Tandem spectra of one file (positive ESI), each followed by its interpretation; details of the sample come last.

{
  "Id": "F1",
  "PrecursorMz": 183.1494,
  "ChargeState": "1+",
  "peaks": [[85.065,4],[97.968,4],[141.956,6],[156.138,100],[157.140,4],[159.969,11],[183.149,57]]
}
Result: Likely formula C10H18N2O ([M+H]+, ion C10H19N2O+). Retention 3.5 min.
Assigned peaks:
156.138 C9H18NO+ (HCN lost)
183.149 C10H19N2O+ (precursor)

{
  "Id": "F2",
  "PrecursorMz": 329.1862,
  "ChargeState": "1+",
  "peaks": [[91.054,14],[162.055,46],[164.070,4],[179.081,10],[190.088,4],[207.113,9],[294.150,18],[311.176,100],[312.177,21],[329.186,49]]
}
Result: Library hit: labetalol; C19H24N2O3; [M+H]+; c1ccccc1CCC(C)NCC(O)c1ccc(O)c(C(N)=O)c1. Retention 3.5 min.
Assigned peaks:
91.054 C7H7+ benzyl/tropylium
162.055 C9H8NO2+
164.070 C9H10NO2+
179.081 C9H11N2O2+
207.113 C11H15N2O2+
311.176 C19H23N2O2+ (H2O lost)
329.186 C19H25N2O3+ (precursor)

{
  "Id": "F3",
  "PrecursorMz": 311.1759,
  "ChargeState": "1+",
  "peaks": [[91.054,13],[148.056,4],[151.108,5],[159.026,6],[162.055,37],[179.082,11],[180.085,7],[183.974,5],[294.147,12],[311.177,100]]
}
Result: The ion is C19H23N2O2+. Retention 3.6 min.
Possible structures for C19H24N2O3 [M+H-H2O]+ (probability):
labetalol, CC(CCc1ccccc1)NCC(O)c1ccc(O)c(C(N)=O)c1 0.30
not listed 0.70
Assigned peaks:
91.054 C7H7+
162.055 C9H8NO2+
179.082 C9H11N2O2+
294.147 C19H20NO2+ (NH3 lost)
311.177 C19H23N2O2+ (precursor)

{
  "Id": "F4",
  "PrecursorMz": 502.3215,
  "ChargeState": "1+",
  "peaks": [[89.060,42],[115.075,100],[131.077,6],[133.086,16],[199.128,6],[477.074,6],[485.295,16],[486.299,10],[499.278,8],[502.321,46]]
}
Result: The ion is C22H48NO11+. Retention 3.8 min.
Assigned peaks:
89.060 C4H9O2+
115.075 C6H11O2+
133.086 C6H13O3+
485.295 C22H45O11+ (NH3 lost)
502.321 C22H48NO11+ (precursor)

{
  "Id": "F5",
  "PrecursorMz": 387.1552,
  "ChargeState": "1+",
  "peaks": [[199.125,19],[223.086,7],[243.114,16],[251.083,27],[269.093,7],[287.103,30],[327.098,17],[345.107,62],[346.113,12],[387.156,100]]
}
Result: Likely formula C20H22N2O6 ([M+H]+, ion C20H23N2O6+). Retention 3.9 min.
Assigned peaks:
223.086 C14H11N2O+
269.093 C15H13N2O3+
287.103 C15H15N2O4+
327.098 C17H15N2O5+ (C3H8O lost)
345.107 C17H17N2O6+ (C3H6 lost)
387.156 C20H23N2O6+ (precursor)

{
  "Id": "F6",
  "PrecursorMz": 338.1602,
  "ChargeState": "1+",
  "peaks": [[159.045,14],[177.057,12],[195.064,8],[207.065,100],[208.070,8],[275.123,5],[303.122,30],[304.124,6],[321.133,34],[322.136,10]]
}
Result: Formula C17H20O6, ion [M+NH4]+. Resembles mycophenolic acid (COc1c(C)c2c(c(O)c1CC=C(C)CCC(=O)O)C(=O)OC2) but not peak for peak; possibly an isomer. Retention 4.5 min.
Assigned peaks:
177.057 C13H7N+•
195.064 C10H11O4+
207.065 C11H11O4+
303.122 C17H19O5+ (H2O + NH3 lost)
321.133 C17H21O6+ (NH3 lost)

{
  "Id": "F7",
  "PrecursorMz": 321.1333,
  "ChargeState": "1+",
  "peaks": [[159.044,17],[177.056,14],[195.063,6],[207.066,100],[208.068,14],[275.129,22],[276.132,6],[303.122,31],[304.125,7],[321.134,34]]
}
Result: [M+H]+ of mycophenolic acid (C17H20O6); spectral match. COc1c(C)c2c(c(O)c1CC=C(C)CCC(=O)O)C(=O)OC2 Co-elutes with F6, which gives this ion as a fragment: possibly formed in the source. Retention 4.5 min.
Assigned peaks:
159.044 C10H7O2+
207.066 C11H11O4+ from *Cc1c(O)c2c(c(C)c1OC)COC2=O
275.129 C16H19O4+ (CH2O2 lost)
303.122 C17H19O5+ (H2O lost)
321.134 C17H21O6+ (precursor)

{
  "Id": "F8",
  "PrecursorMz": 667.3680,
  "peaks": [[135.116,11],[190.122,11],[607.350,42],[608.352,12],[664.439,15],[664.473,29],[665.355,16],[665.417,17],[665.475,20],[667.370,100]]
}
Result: Unassigned. Retention 6.7 min.

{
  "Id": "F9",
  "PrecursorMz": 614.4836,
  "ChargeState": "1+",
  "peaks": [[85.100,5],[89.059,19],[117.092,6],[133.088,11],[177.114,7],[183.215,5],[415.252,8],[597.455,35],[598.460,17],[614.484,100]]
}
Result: The ion is C31H68NO10+. Retention 6.9 min.
Assigned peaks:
85.100 C6H13+
89.059 C4H9O2+
177.114 C11H15NO+•
415.252 C18H39O10+
597.455 C31H65O10+ (NH3 lost)
614.484 C31H68NO10+ (precursor)

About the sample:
Species: Homo sapiens
Acquired on: maXis
Study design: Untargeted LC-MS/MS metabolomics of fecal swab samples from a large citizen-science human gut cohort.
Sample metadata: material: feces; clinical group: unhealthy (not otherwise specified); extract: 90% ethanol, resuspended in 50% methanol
Title: AmericanGut3K dataset
MassIVE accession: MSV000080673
